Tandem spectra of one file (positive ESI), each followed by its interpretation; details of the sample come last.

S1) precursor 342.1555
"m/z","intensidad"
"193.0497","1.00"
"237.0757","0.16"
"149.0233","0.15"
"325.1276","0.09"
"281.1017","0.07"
Ion C16H24NO7+, likely [M+NH4]+ of C16H20O7; structure open. Estimated probability 0.99. Retention time: 3.5 min.
Assigned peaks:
149.0233 C8H5O3+
193.0497 C10H9O4+
237.0757 C12H13O5+
281.1017 C14H17O6+ loss of C2H7NO
325.1276 C16H21O7+ loss of NH3
Candidates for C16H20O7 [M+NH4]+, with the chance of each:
O=C1OCCOCCOCCOCCOC(=O)c2cccc1c2 (27%)
O=C1OCCOCCOCCOCCOC(=O)c2ccccc21 (8%)
O=C1OCCOCCOCCOCCOC(=O)c2ccc1cc2 (4%)
other (61%)

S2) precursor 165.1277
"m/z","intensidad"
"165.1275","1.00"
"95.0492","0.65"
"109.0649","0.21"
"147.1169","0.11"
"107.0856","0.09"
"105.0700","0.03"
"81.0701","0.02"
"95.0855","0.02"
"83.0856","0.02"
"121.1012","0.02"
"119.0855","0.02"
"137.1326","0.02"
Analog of Cashmeran (CC1C(C)(C)C2=C(C(=O)CCC2)C1(C)C); mass difference -42.0470, -C3H6. Formula C11H16O, [M+H]+. The formula is firmer than the structure. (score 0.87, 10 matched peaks). Retention time: 3.5 min.
Assigned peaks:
81.0701 C6H9+ loss of C5H8O
95.0492 C6H7O+ loss of C5H10
95.0855 C7H11+ loss of C4H6O
105.0700 C8H9+ loss of C3H8O
107.0856 C8H11+ loss of C3H6O
109.0649 C7H9O+ loss of C4H8
119.0855 C9H11+ loss of C2H6O
121.1012 C9H13+ loss of C2H4O
147.1169 C11H15+ loss of H2O
165.1275 C11H17O+ (precursor)

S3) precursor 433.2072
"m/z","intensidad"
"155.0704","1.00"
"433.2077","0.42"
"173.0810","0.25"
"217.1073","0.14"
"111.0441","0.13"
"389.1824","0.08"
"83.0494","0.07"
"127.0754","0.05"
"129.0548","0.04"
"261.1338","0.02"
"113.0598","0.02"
Composition C20H33O10+; not identified further. Estimated probability 0.94. Retention time: 3.6 min.
Assigned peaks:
83.0494 C5H7O+
111.0441 C6H7O2+
127.0754 C7H11O2+
129.0548 C6H9O3+
155.0704 C8H11O3+
173.0810 C8H13O4+
217.1073 C10H17O5+
389.1824 C18H29O9+ loss of C2H4O
433.2077 C20H33O10+ (precursor)

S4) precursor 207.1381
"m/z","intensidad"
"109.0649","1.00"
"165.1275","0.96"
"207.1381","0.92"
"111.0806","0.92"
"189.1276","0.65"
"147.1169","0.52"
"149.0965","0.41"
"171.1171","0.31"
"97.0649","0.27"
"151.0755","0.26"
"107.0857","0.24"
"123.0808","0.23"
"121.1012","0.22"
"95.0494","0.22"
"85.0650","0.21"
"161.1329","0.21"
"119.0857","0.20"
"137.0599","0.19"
Composition C13H19O2+; not identified further. Estimated probability 1.00. Retention time: 3.7 min.
Assigned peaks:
85.0650 C5H9O+
95.0494 C6H7O+
97.0649 C6H9O+
107.0857 C8H11+
109.0649 C7H9O+ loss of C6H10O
111.0806 C7H11O+ loss of C6H8O
119.0857 C9H11+ loss of C4H8O2
121.1012 C9H13+ loss of C4H6O2
123.0808 C8H11O+ loss of C5H8O
137.0599 C8H9O2+ loss of C5H10
147.1169 C11H15+ loss of C2H4O2
149.0965 C10H13O+ loss of C3H6O
151.0755 C9H11O2+ loss of C4H8
161.1329 C12H17+ loss of CH2O2
165.1275 C11H17O+ loss of C2H2O
171.1171 C13H15+ loss of 2 H2O
189.1276 C13H17O+ loss of H2O
207.1381 C13H19O2+ (precursor)
Candidates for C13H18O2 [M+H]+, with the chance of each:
4-Oxo-b-ionone, CC(=O)C=CC1=C(C)C(=O)CCC1(C)C (6%)
CC1=CCC2(O1)C(C)=CC(=O)CC2(C)C (4%)
3,5,5-trimethyl-4-[(E)-3-oxobut-1-enyl]cyclohex-3-en-1-one, CC(=O)C=CC1=C(C)CC(=O)CC1(C)C (4%)
other (86%)

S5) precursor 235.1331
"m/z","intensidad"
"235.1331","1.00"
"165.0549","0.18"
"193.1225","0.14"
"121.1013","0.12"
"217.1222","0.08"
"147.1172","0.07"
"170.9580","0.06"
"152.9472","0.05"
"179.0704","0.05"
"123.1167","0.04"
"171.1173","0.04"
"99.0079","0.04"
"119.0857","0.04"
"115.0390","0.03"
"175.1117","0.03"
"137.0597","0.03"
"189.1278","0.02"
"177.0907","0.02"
Composition C14H19O3+; not identified further. Estimated probability 1.00. Retention time: 3.8 min.
Assigned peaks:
99.0079 C4H3O3+
115.0390 C5H7O3+
119.0857 C9H11+
121.1013 C9H13+
123.1167 C9H15+
137.0597 C8H9O2+ loss of C6H10O
147.1172 C11H15+ loss of C3H4O3
165.0549 C9H9O3+ loss of C5H10
171.1173 C13H15+ loss of CH2O2 + H2O
175.1117 C12H15O+ loss of C2H4O2
177.0907 C11H13O2+ loss of C3H6O
179.0704 C10H11O3+ loss of C4H8
189.1278 C13H17O+ loss of CH2O2
193.1225 C12H17O2+ loss of C2H2O
217.1222 C14H17O2+ loss of H2O
235.1331 C14H19O3+ (precursor)

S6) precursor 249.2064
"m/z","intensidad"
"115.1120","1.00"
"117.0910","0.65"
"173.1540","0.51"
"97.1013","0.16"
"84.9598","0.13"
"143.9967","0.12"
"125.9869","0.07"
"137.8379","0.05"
Ion C13H29O4+, likely [M+H]+ of C13H28O4; structure open. Estimated probability 0.99. Retention time: 3.8 min.
Assigned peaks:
97.1013 C7H13+
115.1120 C7H15O+
117.0910 C6H13O2+
173.1540 C10H21O2+ loss of C3H8O2
Candidates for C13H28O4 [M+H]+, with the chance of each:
Tri(propylene glycol) butyl ether, CCCCOCC(C)OCC(C)OCC(C)O (30%)
2-[2-(2-butoxypropoxy)propoxy]propan-1-ol, CCCCOC(C)COC(C)COC(C)CO (8%)
1-[1-(2-butoxypropoxy)propan-2-yloxy]propan-2-ol, CCCCOC(C)COCC(C)OCC(C)O (4%)
other (58%)

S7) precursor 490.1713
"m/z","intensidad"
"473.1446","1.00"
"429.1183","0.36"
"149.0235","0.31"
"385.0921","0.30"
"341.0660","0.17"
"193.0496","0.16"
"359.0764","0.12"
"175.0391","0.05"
Ion C24H28NO10+, likely [M+NH4]+ of C24H24O10; structure open. Estimated probability 0.98. Retention time: 4.0 min.
Assigned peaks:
149.0235 C8H5O3+
175.0391 C10H7O3+
193.0496 C10H9O4+
341.0660 C18H13O7+
359.0764 C18H15O8+
385.0921 C20H17O8+
429.1183 C22H21O9+ loss of C2H7NO
473.1446 C24H25O10+ loss of NH3
Candidates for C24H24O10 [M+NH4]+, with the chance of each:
O=C1OCCOCCOC(=O)c2ccc(cc2)C(=O)OCCOCCOC(=O)c2ccc1cc2 (22%)
O=C1OCCOCCOC(=O)c2cccc(c2)C(=O)OCCOCCOC(=O)c2cccc1c2 (13%)
O=C1OCCOCCOC(=O)c2ccccc2C(=O)OCCOCCOC(=O)c2ccccc21 (5%)
other (60%)

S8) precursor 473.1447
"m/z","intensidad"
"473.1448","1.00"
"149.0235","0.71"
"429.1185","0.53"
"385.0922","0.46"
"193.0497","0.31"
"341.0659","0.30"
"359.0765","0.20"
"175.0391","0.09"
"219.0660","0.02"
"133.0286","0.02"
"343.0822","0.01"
Ion C24H25O10+, likely [M+H]+ of C24H24O10; structure open. Likely class: Carboxylic acids and derivatives. Estimated probability 0.94. Retention time: 4.0 min.
Assigned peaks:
149.0235 C8H5O3+
175.0391 C10H7O3+
193.0497 C10H9O4+
341.0659 C18H13O7+
359.0765 C18H15O8+
385.0922 C20H17O8+ loss of C4H8O2
429.1185 C22H21O9+ loss of C2H4O
473.1448 C24H25O10+ (precursor)
Candidates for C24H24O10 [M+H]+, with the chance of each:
O=C1OCCOCCOC(=O)c2ccc(cc2)C(=O)OCCOCCOC(=O)c2ccc1cc2 (49%)
O=C1OCCOCCOC(=O)c2cccc(c2)C(=O)OCCOCCOC(=O)c2cccc1c2 (10%)
O=C1OCCOCCOC(=O)c2ccccc2C(=O)OCCOCCOC(=O)c2ccccc21 (5%)
other (36%)

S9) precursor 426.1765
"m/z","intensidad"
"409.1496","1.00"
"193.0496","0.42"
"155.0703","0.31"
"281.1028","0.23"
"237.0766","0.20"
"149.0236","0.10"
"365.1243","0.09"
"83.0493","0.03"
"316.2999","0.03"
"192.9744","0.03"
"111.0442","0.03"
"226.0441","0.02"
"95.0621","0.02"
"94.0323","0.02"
Ion C20H28NO9+, likely [M+NH4]+ of C20H24O9; structure open. Estimated probability 0.94. Retention time: 4.0 min.
Assigned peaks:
149.0236 C8H5O3+
155.0703 C8H11O3+
193.0496 C10H9O4+
237.0766 C12H13O5+
281.1028 C14H17O6+
365.1243 C18H21O8+ loss of C2H7NO
409.1496 C20H25O9+ loss of NH3
Candidates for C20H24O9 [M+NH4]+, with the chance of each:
O=C1CCCCC(=O)OCCOC(=O)c2cccc(c2)C(=O)OCCOCCO1 (10%)
O=C1CCCCC(=O)OCCOC(=O)c2ccccc2C(=O)OCCOCCO1 (5%)
other (85%)

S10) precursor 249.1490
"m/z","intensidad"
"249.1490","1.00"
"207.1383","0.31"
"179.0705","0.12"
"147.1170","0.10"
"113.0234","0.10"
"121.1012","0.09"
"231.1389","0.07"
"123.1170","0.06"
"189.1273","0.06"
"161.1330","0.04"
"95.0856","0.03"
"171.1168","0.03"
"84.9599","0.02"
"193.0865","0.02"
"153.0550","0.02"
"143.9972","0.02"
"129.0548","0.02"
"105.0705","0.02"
Composition C15H21O3+; not identified further. Estimated probability 1.00. Retention time: 4.1 min.
Assigned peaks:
95.0856 C7H11+
105.0705 C8H9+
113.0234 C5H5O3+
121.1012 C9H13+
123.1170 C9H15+
129.0548 C6H9O3+
147.1170 C11H15+
153.0550 C8H9O3+ loss of C7H12
161.1330 C12H17+ loss of C3H4O3
171.1168 C13H15+ loss of C2H6O3
179.0705 C10H11O3+ loss of C5H10
189.1273 C13H17O+ loss of C2H4O2
193.0865 C11H13O3+ loss of C4H8
207.1383 C13H19O2+ loss of C2H2O
231.1389 C15H19O2+ loss of H2O
249.1490 C15H21O3+ (precursor)

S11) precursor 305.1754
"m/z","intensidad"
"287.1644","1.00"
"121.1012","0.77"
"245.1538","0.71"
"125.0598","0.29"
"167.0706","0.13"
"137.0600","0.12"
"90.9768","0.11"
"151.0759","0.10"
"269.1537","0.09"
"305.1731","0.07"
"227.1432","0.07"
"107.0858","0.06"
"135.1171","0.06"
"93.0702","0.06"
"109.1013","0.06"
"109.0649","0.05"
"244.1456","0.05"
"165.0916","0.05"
Composition C18H25O4+; not identified further. Estimated probability 1.00. Retention time: 4.3 min.
Assigned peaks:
93.0702 C7H9+
107.0858 C8H11+
109.0649 C7H9O+
109.1013 C8H13+
121.1012 C9H13+
125.0598 C7H9O2+
135.1171 C10H15+
137.0600 C8H9O2+
151.0759 C9H11O2+
165.0916 C10H13O2+
167.0706 C9H11O3+
227.1432 C16H19O+ loss of C2H6O3
245.1538 C16H21O2+ loss of C2H4O2
269.1537 C18H21O2+ loss of 2 H2O
287.1644 C18H23O3+ loss of H2O
305.1731 C18H25O4+ (precursor)

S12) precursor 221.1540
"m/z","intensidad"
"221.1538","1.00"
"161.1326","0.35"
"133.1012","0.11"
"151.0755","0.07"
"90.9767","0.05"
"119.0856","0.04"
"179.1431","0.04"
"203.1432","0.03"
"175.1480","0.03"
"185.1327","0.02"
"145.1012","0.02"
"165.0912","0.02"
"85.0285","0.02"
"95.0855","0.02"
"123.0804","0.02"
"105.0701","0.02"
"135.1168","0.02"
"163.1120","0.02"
Composition C14H21O2+; not identified further. Estimated probability 0.99. Retention time: 4.4 min.
Assigned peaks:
85.0285 C4H5O2+
95.0855 C7H11+
105.0701 C8H9+
119.0856 C9H11+
123.0804 C8H11O+ loss of C6H10O
133.1012 C10H13+ loss of C4H8O2
135.1168 C10H15+ loss of C4H6O2
145.1012 C11H13+ loss of C3H8O2
151.0755 C9H11O2+ loss of C5H10
161.1326 C12H17+ loss of C2H4O2
163.1120 C11H15O+ loss of C3H6O
165.0912 C10H13O2+ loss of C4H8
175.1480 C13H19+ loss of CH2O2
179.1431 C12H19O+ loss of C2H2O
185.1327 C14H17+ loss of 2 H2O
203.1432 C14H19O+ loss of H2O
221.1538 C14H21O2+ (precursor)

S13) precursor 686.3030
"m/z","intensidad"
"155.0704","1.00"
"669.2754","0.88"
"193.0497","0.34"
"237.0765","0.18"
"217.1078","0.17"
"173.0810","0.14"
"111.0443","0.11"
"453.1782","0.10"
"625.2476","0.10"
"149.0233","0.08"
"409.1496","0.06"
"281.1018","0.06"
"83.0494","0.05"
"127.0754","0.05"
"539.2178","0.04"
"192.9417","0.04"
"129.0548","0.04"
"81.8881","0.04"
Ion C32H48NO15+, likely [M+NH4]+ of C32H44O15; structure open. Estimated probability 0.88. Retention time: 4.4 min.
Assigned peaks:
83.0494 C5H7O+
111.0443 C6H7O2+
127.0754 C7H11O2+
149.0233 C8H5O3+
155.0704 C8H11O3+
173.0810 C8H13O4+
193.0497 C10H9O4+
217.1078 C10H17O5+
237.0765 C12H13O5+
281.1018 C14H17O6+
409.1496 C20H25O9+
453.1782 C22H29O10+
625.2476 C30H41O14+ loss of C2H7NO
669.2754 C32H45O15+ loss of NH3
Candidates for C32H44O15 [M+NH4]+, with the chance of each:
O=C1CCCCC(=O)OCCOCCOC(=O)c2ccc(cc2)C(=O)OCCOCCOC(=O)CCCCC(=O)OCCOCCO1 (in silico) (6%)
O=C1CCCCC(=O)OCCOCCOC(=O)c2ccccc2C(=O)OCCOCCOC(=O)CCCCC(=O)OCCOCCO1 (in silico) (5%)
O=C1CCCCC(=O)OCCOCCOC(=O)c2cccc(c2)C(=O)OCCOCCOC(=O)CCCCC(=O)OCCOCCO1 (in silico) (4%)
other (85%)

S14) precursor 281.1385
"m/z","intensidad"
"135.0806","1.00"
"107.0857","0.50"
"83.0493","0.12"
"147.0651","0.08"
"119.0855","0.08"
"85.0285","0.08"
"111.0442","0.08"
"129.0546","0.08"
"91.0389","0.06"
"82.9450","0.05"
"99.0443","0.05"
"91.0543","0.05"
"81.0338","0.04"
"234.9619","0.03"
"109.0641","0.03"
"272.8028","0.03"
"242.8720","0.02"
Composition C15H21O5+; not identified further. Estimated probability 0.99. Retention time: 4.4 min.
Assigned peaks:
83.0493 C5H7O+
85.0285 C4H5O2+
91.0389 C3H7O3+
91.0543 C7H7+
99.0443 C5H7O2+
107.0857 C8H11+
111.0442 C6H7O2+
119.0855 C9H11+
129.0546 C6H9O3+
135.0806 C9H11O+
147.0651 C6H11O4+
Candidates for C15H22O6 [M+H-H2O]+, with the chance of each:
Cc1ccc(C2OC(CO)C(O)C(C(O)CO)O2)cc1C (9%)
Cc1ccc(C2OCC(O)C(C(O)C(O)CO)O2)c(C)c1 (5%)
other (86%)

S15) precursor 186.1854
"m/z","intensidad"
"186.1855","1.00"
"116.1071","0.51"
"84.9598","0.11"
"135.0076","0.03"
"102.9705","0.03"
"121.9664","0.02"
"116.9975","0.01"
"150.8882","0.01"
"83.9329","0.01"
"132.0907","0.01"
Ion C11H24NO+, likely [M+H]+ of C11H23NO; structure open. Estimated probability 0.98. Retention time: 4.5 min.
Assigned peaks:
116.1071 C6H14NO+ loss of C5H10
186.1855 C11H24NO+ (precursor)
Candidates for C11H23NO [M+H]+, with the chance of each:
CCC(C)CNC(=O)C(C)C(C)C (in silico) (20%)
3-methyl-N-(2-methylbutyl)pentanamide, CCC(C)CNC(=O)CC(C)CC (5%)
N-[(2S)-2-methylbutyl]hexanamide, CCCCCC(=O)NCC(C)CC (5%)
N-pentylhexanamide, CCCCCNC(=O)CCCCC (3%)
other (67%)

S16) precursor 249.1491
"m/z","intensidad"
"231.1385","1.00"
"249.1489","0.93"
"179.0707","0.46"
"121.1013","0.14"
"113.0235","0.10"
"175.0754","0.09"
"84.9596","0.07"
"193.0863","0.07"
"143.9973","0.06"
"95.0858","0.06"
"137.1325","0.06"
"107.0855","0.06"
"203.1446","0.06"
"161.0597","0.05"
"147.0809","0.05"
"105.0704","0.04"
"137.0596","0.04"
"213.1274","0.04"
Ion C15H21O3+, likely [M+H]+ of C15H20O3; structure open. Estimated probability 0.75. Retention time: 4.5 min.
Assigned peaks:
95.0858 C7H11+
105.0704 C8H9+
107.0855 C8H11+
113.0235 C5H5O3+
121.1013 C9H13+
137.0596 C8H9O2+
137.1325 C10H17+
147.0809 C10H11O+
161.0597 C10H9O2+ loss of C5H12O
175.0754 C11H11O2+ loss of C4H10O
179.0707 C10H11O3+ loss of C5H10
193.0863 C11H13O3+ loss of C4H8
213.1274 C15H17O+ loss of 2 H2O
231.1385 C15H19O2+ loss of H2O
249.1489 C15H21O3+ (precursor)

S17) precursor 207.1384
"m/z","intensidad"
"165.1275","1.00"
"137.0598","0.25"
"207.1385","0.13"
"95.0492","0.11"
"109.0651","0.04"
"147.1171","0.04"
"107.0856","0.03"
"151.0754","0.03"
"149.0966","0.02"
Composition C13H19O2+; not identified further. Estimated probability 1.00. Retention time: 4.5 min.
Assigned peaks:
95.0492 C6H7O+
109.0651 C7H9O+ loss of C6H10O
137.0598 C8H9O2+ loss of C5H10
165.1275 C11H17O+ loss of C2H2O
207.1385 C13H19O2+ (precursor)

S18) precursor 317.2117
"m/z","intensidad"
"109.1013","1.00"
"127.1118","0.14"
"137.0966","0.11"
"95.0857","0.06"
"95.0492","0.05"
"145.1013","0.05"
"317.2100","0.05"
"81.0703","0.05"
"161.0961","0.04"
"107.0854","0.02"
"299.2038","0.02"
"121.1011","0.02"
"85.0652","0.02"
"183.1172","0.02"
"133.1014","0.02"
Composition C20H29O3+; not identified further. Estimated probability 1.00. Retention time: 4.6 min.
Assigned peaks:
81.0703 C6H9+
95.0492 C6H7O+
95.0857 C7H11+
109.1013 C8H13+
127.1118 C8H15O+
137.0966 C9H13O+
145.1013 C11H13+
317.2100 C20H29O3+ (precursor)

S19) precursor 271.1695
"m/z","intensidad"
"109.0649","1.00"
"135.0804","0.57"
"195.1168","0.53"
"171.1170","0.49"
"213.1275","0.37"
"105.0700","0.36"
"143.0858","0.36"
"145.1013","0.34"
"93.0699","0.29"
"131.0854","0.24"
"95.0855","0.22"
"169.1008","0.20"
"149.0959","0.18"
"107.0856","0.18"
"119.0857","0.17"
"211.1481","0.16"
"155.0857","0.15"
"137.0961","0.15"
Composition C18H23O2+; not identified further. Estimated probability 0.99. Retention time: 4.6 min.
Assigned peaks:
93.0699 C7H9+
95.0855 C7H11+
105.0700 C8H9+
107.0856 C8H11+
109.0649 C7H9O+
119.0857 C9H11+
131.0854 C10H11+
135.0804 C9H11O+
137.0961 C9H13O+
143.0858 C11H11+
145.1013 C11H13+
149.0959 C10H13O+
155.0857 C12H11+
169.1008 C13H13+
171.1170 C13H15+
195.1168 C15H15+ loss of C3H8O2
211.1481 C16H19+ loss of C2H4O2
213.1275 C15H17O+ loss of C3H6O

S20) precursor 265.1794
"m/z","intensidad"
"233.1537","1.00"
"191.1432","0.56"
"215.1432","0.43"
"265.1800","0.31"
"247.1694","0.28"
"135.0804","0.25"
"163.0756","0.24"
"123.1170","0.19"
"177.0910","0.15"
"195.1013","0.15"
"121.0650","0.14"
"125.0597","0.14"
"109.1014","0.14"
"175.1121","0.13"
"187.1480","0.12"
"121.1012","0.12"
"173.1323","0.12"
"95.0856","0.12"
Ion C16H25O3+, likely [M+H]+ of C16H24O3; structure open. Estimated probability 0.84. Retention time: 4.7 min.
Assigned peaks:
95.0856 C7H11+
109.1014 C8H13+
121.0650 C8H9O+
121.1012 C9H13+
123.1170 C9H15+
125.0597 C7H9O2+
135.0804 C9H11O+
163.0756 C10H11O2+
173.1323 C13H17+ loss of C3H8O3
175.1121 C12H15O+ loss of C4H10O2
177.0910 C11H13O2+ loss of C5H12O
187.1480 C14H19+ loss of C2H6O3
191.1432 C13H19O+ loss of C3H6O2
195.1013 C11H15O3+ loss of C5H10
215.1432 C15H19O+ loss of CH6O2
233.1537 C15H21O2+ loss of CH4O
247.1694 C16H23O2+ loss of H2O
265.1800 C16H25O3+ (precursor)

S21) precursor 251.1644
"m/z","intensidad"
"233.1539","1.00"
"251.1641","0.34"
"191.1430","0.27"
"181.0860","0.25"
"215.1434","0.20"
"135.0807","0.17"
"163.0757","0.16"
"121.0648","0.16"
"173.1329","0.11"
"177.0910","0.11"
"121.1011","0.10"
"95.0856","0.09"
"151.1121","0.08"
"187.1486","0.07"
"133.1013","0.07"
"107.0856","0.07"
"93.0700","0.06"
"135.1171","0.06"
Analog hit: 2-(6-hydroxy-6-methyloctyl)-2H-furan-5-one | CCC(C)(O)CCCCCC1C=CC(=O)O1 | [M+H-H2O]+ | delta +42.0106 | +C2H2O. That gives C15H23O3+. Treat the relationship as a lead only. Retention time: 4.7 min.
Assigned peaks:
93.0700 C7H9+
95.0856 C7H11+
107.0856 C8H11+
121.0648 C8H9O+
121.1011 C9H13+
133.1013 C10H13+
135.0807 C9H11O+
135.1171 C10H15+
151.1121 C10H15O+
163.0757 C10H11O2+ loss of C5H12O
173.1329 C13H17+ loss of C2H6O3
177.0910 C11H13O2+ loss of C4H10O
181.0860 C10H13O3+ loss of C5H10
191.1430 C13H19O+ loss of C2H4O2
215.1434 C15H19O+ loss of 2 H2O
233.1539 C15H21O2+ loss of H2O
251.1641 C15H23O3+ (precursor)

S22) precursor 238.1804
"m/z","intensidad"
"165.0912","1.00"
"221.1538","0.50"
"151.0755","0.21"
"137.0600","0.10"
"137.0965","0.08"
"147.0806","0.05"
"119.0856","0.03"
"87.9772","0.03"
Composition C14H24NO2+; not identified further. Estimated probability 1.00. Retention time: 4.9 min.
Assigned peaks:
137.0600 C8H9O2+
137.0965 C9H13O+
151.0755 C9H11O2+ loss of C5H13N
165.0912 C10H13O2+ loss of C4H11N
221.1538 C14H21O2+ loss of NH3

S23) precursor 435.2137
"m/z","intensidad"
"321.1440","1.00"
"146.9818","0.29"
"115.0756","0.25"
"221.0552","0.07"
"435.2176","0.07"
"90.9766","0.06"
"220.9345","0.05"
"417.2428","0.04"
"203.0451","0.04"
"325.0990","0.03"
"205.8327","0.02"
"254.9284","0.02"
Ion C18H37NaO8P+, likely [M+Na]+ of C18H37O8P; structure open. Estimated probability 0.98. Retention time: 4.9 min.
Assigned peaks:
115.0756 C6H11O2+
146.9818 C2H5NaO4P+
221.0552 C6H15NaO5P+
321.1440 C12H27NaO6P+
Candidates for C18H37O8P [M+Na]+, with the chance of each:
bis(2-butoxyethyl) 2-(4-oxobutoxy)ethyl phosphate, CCCCOCCOP(=O)(OCCOCCCC)OCCOCCCC=O (11%)
CCCCOCCOP(=O)(OCCOCCCC)OCCOC(=O)CCC (in silico) (8%)
CCCCOCCOP(=O)(OCCOCCCC)OCCOC(=O)C(C)C (in silico) (3%)
other (78%)

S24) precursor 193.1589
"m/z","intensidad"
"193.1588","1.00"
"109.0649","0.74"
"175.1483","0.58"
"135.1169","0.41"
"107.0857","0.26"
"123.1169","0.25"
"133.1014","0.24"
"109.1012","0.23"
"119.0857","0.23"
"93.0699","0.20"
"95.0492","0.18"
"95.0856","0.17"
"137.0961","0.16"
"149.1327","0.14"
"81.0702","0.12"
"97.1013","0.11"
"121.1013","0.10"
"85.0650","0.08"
Composition C13H21O+; not identified further. Estimated probability 1.00. Retention time: 4.9 min.
Assigned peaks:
81.0702 C6H9+
85.0650 C5H9O+
93.0699 C7H9+
95.0492 C6H7O+ loss of C7H14
95.0856 C7H11+ loss of C6H10O
97.1013 C7H13+ loss of C6H8O
107.0857 C8H11+ loss of C5H10O
109.0649 C7H9O+ loss of C6H12
109.1012 C8H13+ loss of C5H8O
119.0857 C9H11+ loss of C4H10O
121.1013 C9H13+ loss of C4H8O
123.1169 C9H15+ loss of C4H6O
133.1014 C10H13+ loss of C3H8O
135.1169 C10H15+ loss of C3H6O
137.0961 C9H13O+ loss of C4H8
149.1327 C11H17+ loss of C2H4O
175.1483 C13H19+ loss of H2O
193.1588 C13H21O+ (precursor)
Candidates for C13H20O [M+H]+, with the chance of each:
Ionone, CC(=O)C=CC1C(C)=CCCC1(C)C (39%)
pseudoionone, CC(=O)C=CC=C(C)CCC=C(C)C (10%)
7-methyl-4-propan-2-yl-1,3,3a,4,5,7a-hexahydroinden-2-one, CC1=CCC(C(C)C)C2CC(=O)CC12 (4%)
other (47%)

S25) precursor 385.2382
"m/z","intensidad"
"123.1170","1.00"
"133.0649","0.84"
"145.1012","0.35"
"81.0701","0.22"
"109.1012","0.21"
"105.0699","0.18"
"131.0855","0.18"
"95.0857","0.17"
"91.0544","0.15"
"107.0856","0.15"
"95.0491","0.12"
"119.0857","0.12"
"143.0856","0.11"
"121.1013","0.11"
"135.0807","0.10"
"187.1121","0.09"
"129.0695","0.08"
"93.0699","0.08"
Composition C24H33O4+; not identified further. Estimated probability 1.00. Retention time: 5.0 min.
Assigned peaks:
81.0701 C6H9+
91.0544 C7H7+
93.0699 C7H9+
95.0491 C6H7O+
95.0857 C7H11+
105.0699 C8H9+
107.0856 C8H11+
109.1012 C8H13+
119.0857 C9H11+
121.1013 C9H13+
123.1170 C9H15+
129.0695 C10H9+
131.0855 C10H11+
133.0649 C9H9O+
135.0807 C9H11O+
143.0856 C11H11+
145.1012 C11H13+
187.1121 C13H15O+
Candidates, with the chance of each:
Etynodiol diacetate, C#CC1(OC(C)=O)CCC2C3CCC4=CC(OC(C)=O)CCC4C3CCC21C as [M+H]+ (19%)
Macrolactin A, CC1CCCC=CC=CC(O)CC(O)CC=CC=CC(O)CC=CC=CC(=O)O1 as [M+H-H2O]+ (7%)
CC(C=CC1=C(C)CCCC1(C)C)=CC=CC(C)=CCOC(=O)C=CC(=O)O as [M+H]+ (4%)
other (70%)

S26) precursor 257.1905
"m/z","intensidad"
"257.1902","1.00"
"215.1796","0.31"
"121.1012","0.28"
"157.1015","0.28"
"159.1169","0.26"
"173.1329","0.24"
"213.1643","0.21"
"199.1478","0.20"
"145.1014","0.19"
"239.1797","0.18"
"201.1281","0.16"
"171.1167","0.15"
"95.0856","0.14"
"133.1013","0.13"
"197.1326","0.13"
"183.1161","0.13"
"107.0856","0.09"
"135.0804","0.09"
Composition C18H25O+; not identified further. Estimated probability 1.00. Retention time: 5.4 min.
Assigned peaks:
95.0856 C7H11+
107.0856 C8H11+
121.1012 C9H13+
133.1013 C10H13+
135.0804 C9H11O+
145.1014 C11H13+
157.1015 C12H13+
159.1169 C12H15+ loss of C6H10O
171.1167 C13H15+ loss of C5H10O
173.1329 C13H17+ loss of C5H8O
183.1161 C14H15+ loss of C4H10O
197.1326 C15H17+ loss of C3H8O
199.1478 C15H19+ loss of C3H6O
201.1281 C14H17O+ loss of C4H8
213.1643 C16H21+ loss of C2H4O
215.1796 C16H23+ loss of C2H2O
239.1797 C18H23+ loss of H2O
257.1902 C18H25O+ (precursor)

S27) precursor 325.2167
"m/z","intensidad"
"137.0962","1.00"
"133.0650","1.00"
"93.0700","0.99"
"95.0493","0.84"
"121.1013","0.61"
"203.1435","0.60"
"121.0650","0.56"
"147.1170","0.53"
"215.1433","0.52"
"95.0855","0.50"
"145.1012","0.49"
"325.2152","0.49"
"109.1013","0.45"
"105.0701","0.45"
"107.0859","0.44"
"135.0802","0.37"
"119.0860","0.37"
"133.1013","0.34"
Composition C22H29O2+; not identified further. Estimated probability 1.00. Retention time: 5.4 min.
Assigned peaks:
93.0700 C7H9+
95.0493 C6H7O+
95.0855 C7H11+
105.0701 C8H9+
107.0859 C8H11+
109.1013 C8H13+
119.0860 C9H11+
121.0650 C8H9O+
121.1013 C9H13+
133.0650 C9H9O+
133.1013 C10H13+
135.0802 C9H11O+
137.0962 C9H13O+
145.1012 C11H13+
147.1170 C11H15+
203.1435 C14H19O+
215.1433 C15H19O+
325.2152 C22H29O2+ (precursor)

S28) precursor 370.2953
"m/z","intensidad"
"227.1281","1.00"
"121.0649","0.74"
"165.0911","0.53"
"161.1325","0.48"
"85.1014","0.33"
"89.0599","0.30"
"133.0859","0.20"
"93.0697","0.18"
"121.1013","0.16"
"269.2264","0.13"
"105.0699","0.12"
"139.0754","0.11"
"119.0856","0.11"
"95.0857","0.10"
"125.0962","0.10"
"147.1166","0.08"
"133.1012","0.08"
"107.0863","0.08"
Ion C21H40NO4+, likely [M+NH4]+ of C21H36O4; structure open. Estimated probability 0.94. Retention time: 5.6 min.
Assigned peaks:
85.1014 C6H13+
93.0697 C7H9+
95.0857 C7H11+
105.0699 C8H9+
107.0863 C8H11+
119.0856 C9H11+
121.0649 C8H9O+
121.1013 C9H13+
125.0962 C8H13O+
133.1012 C10H13+
139.0754 C8H11O2+
147.1166 C11H15+
161.1325 C12H17+
165.0911 C10H13O2+
227.1281 C12H19O4+
269.2264 C20H29+
Candidates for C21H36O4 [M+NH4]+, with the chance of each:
CCCCCCC(C)(C)c1ccc(OCCOCCOCCO)cc1 (29%)
other (71%)

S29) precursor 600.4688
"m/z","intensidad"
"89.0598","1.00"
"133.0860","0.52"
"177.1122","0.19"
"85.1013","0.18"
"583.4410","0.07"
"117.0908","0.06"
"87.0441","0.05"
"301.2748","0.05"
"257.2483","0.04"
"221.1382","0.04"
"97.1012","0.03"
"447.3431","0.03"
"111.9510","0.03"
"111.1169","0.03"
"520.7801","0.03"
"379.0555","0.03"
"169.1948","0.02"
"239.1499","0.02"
Ion C30H66NO10+, likely [M+NH4]+ of C30H62O10; structure open. Likely class: Organooxygen compounds. Estimated probability 0.96. Retention time: 5.7 min.
Assigned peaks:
85.1013 C6H13+
87.0441 C4H7O2+
89.0598 C4H9O2+
117.0908 C6H13O2+
133.0860 C6H13O3+
177.1122 C8H17O4+
221.1382 C10H21O5+
257.2483 C16H33O2+
301.2748 C18H37O3+
583.4410 C30H63O10+ loss of NH3
Candidates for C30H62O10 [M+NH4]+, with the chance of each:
CCCCCCCCCCOCC(C)OCC(C)OCCOCCOCCOCCOCCOCCOCCO (51%)
Polidocanol, CCCCCCCCCCCCOCCOCCOCCOCCOCCOCCOCCOCCOCCO (3%)
other (46%)

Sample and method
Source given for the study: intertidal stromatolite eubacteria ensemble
Instrument: Q Exactive
Preparation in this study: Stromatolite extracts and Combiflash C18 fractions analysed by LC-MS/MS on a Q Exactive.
Setting: intertidal pool
Title: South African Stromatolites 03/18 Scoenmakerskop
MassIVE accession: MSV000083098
